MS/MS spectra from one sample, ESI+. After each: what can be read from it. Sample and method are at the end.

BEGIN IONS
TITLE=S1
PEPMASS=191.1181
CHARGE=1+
84.0456 30
91.0544 48 C7H7+
108.0809 18 C7H10N+ (loss of C4H5NO)
148.1122 100 C10H14N+ (loss of HNCO)
174.1278 10
191.1183 4 precursor
END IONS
Likely formula C11H14N2O ([M+H]+, ion C11H15N2O+). RT = 1.2 min

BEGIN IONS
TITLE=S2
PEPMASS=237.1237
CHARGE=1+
84.0446 22 C4H6NO+
91.0543 100 C7H7+
108.0808 37 C7H10N+
130.0499 7 C5H8NO3+
191.1180 8 C11H15N2O+ (loss of CH2O2)
220.0972 32 C12H14NO3+ (loss of NH3)
237.1236 8 precursor
END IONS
Ion formula C12H17N2O3+; adduct and structure open. Likely class: Carboxylic acids and derivatives. RT = 1.3 min

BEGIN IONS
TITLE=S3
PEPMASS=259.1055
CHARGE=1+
130.0629 3
152.0320 67 C5H7NNaO3+
214.0840 32 C11H13NNaO2+ (loss of CH3NO)
241.0950 100 C12H14N2NaO2+ (loss of H2O)
242.0787 8 C12H13NNaO3+ (loss of NH3)
259.1053 87 precursor
END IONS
Likely formula C12H16N2O3 ([M+Na]+, ion C12H16N2NaO3+). Likely class: Carboxylic acids and derivatives. RT = 1.3 min.
Ranked candidates for C12H16N2O3 [M+Na]+: 2-amino-5-(benzylamino)-5-oxopentanoic acid, NC(CCC(=O)NCc1ccccc1)C(=O)O (in silico) (0.13); 2-amino-5-(4-methylanilino)-5-oxopentanoic acid, Cc1ccc(NC(=O)CCC(N)C(=O)O)cc1 (0.12); something else (0.75)

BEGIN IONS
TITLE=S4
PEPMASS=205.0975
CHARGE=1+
118.0652 11 C8H8N+ (loss of C3H5NO2)
132.0810 5 C9H10N+ (loss of C2H3NO2)
144.0810 14 C10H10N+ (loss of CH3NO2)
146.0602 84 C9H8NO+ (loss of C2H5NO)
159.0920 9 C10H11N2+ (loss of CH2O2)
170.0602 5 C11H8NO+ (loss of H2O + NH3)
188.0708 100 C11H10NO2+ (loss of NH3)
END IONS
Level 2: Tryptophan | C11H12N2O2 | [M+H]+ | NC(Cc1c[nH]c2ccccc12)C(=O)O The spectrum does not separate it from O=C(O)CNCc1c[nH]c2ccccc12. RT = 1.3 min

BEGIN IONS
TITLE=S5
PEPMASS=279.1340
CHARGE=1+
84.0446 6 C4H6NO+
105.0699 10 C8H9+
130.0500 27 C5H8NO3+
133.0648 100 C9H9O+
147.0765 19 C5H11N2O3+
END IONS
Likely formula C14H18N2O4 ([M+H]+, ion C14H19N2O4+). Likely class: Carboxylic acids and derivatives. RT = 1.3 min.
Ranked candidates for C14H18N2O4 [M+H]+: NC(=O)CCC(NCC=Cc1ccc(O)cc1)C(=O)O (in silico) (0.08); NC(CCC(=O)NC1CCOc2ccccc21)C(=O)O (in silico) (0.05); something else (0.87)

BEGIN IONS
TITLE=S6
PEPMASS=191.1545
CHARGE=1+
84.0446 10
91.0544 18 C7H7+
108.0804 5 C7H10N+ (loss of C5H9N)
148.1122 63 C10H14N+ (loss of C2H5N)
174.1269 6 C12H16N+ (loss of NH3)
191.1536 100 precursor
END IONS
Best ion formula, uncertain: C12H19N2+. RT = 1.3 min

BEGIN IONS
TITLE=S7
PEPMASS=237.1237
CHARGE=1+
84.0446 21 C4H6NO+
91.0543 100 C7H7+
108.0808 37 C7H10N+
130.0500 8 C5H8NO3+
191.1180 8 C11H15N2O+ (loss of CH2O2)
220.0972 32 C12H14NO3+ (loss of NH3)
237.1234 9 precursor
END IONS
Likely formula C12H16N2O3 ([M+H]+, ion C12H17N2O3+). Likely class: Carboxylic acids and derivatives. RT = 1.3 min.
Ranked candidates for C12H16N2O3 [M+H]+: 2-amino-5-(benzylamino)-5-oxopentanoic acid, NC(CCC(=O)NCc1ccccc1)C(=O)O (in silico) (0.22); something else (0.78)

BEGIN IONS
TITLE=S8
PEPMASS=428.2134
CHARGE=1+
81.0701 38 C6H9+
85.0286 47 C4H5O2+
97.0285 57 C5H5O2+
99.0806 100 C6H11O+
109.0284 3
115.0390 40 C5H7O3+
115.0757 4
117.0911 80 C6H13O2+
127.0385 21 C6H7O3+
133.0497 26 C5H9O4+
145.0498 31 C6H9O4+
163.0610 3
196.0466 3
241.0712 3
263.9136 3
END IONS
Likely formula C17H30O11 ([M+NH4]+, ion C17H34NO11+). RT = 1.4 min

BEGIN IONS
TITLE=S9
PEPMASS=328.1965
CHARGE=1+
85.0286 11 C4H5O2+
97.0284 3
117.0911 30 C6H13O2+
127.0392 3
131.1068 19 C7H15O2+
145.0493 3
149.1174 100 C7H17O3+
END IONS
Ion formula C13H30NO8+; adduct and structure open. RT = 1.4 min

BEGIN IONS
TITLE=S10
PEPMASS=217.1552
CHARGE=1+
84.0446 43 C4H6NO+
86.0966 11 C5H12N+
88.1122 97 C5H14N+
102.0550 3
130.0500 38 C5H8NO3+ (loss of C5H13N)
171.1494 26 C9H19N2O+ (loss of CH2O2)
200.1283 100 C10H18NO3+ (loss of NH3)
217.1547 24 precursor
END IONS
Likely formula C10H20N2O3 ([M+H]+, ion C10H21N2O3+). Likely class: Carboxylic acids and derivatives. RT = 1.4 min.
Ranked candidates for C10H20N2O3 [M+H]+: 2-amino-5-oxo-5-(pentylamino)pentanoic acid, CCCCCNC(=O)CCC(N)C(=O)O (0.17); CC(C)CCNC(=O)CCC(N)C(=O)O (in silico) (0.08); 2-amino-5-(2-methylbutylamino)-5-oxopentanoic acid, CCC(C)CNC(=O)CCC(N)C(=O)O (in silico) (0.05); something else (0.70)

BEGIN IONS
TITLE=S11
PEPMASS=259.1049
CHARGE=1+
152.0320 63 C5H7NNaO3+
214.0843 36 C11H13NNaO2+ (loss of CH3NO)
241.0951 100 C12H14N2NaO2+ (loss of H2O)
244.2702 4
259.1053 94 precursor
END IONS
Likely formula C12H16N2O3 ([M+Na]+, ion C12H16N2NaO3+). RT = 1.4 min.
Ranked candidates for C12H16N2O3 [M+Na]+: 2-amino-5-(benzylamino)-5-oxopentanoic acid, NC(CCC(=O)NCc1ccccc1)C(=O)O (in silico) (0.13); 2-amino-5-(4-methylanilino)-5-oxopentanoic acid, Cc1ccc(NC(=O)CCC(N)C(=O)O)cc1 (0.12); something else (0.75)

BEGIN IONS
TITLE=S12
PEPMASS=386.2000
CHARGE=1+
85.0286 100 C4H5O2+
86.0573 3
87.0443 3
91.0393 4
97.0286 63 C5H5O2+
108.1104 3
109.0286 11 C6H5O2+
115.0391 35 C5H7O3+
127.0389 45 C6H7O3+
133.0495 34 C5H9O4+
145.0497 73 C6H9O4+
163.0603 14 C6H11O5+
199.0607 3
241.0706 10
259.0819 6
295.0997 4
378.0369 3
END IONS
Likely formula C15H28O10 ([M+NH4]+, ion C15H32NO10+). RT = 1.4 min.
Ranked candidates for C15H28O10 [M+NH4]+: CCCCOC1OC(COC2OCC(O)C(O)C2O)C(O)C(O)C1O (in silico) (0.07); CCC(C)OC1OC(COC2OCC(O)C(O)C2O)C(O)C(O)C1O (in silico) (0.05); CC(C)COC1OC(COC2OCC(O)C(O)C2O)C(O)C(O)C1O (in silico) (0.04); something else (0.84)

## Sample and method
Species: Cucumis melo
Acquired on: Q Exactive
Sample: material: root, start section; time: 5 days
Dataset: bacterized roots
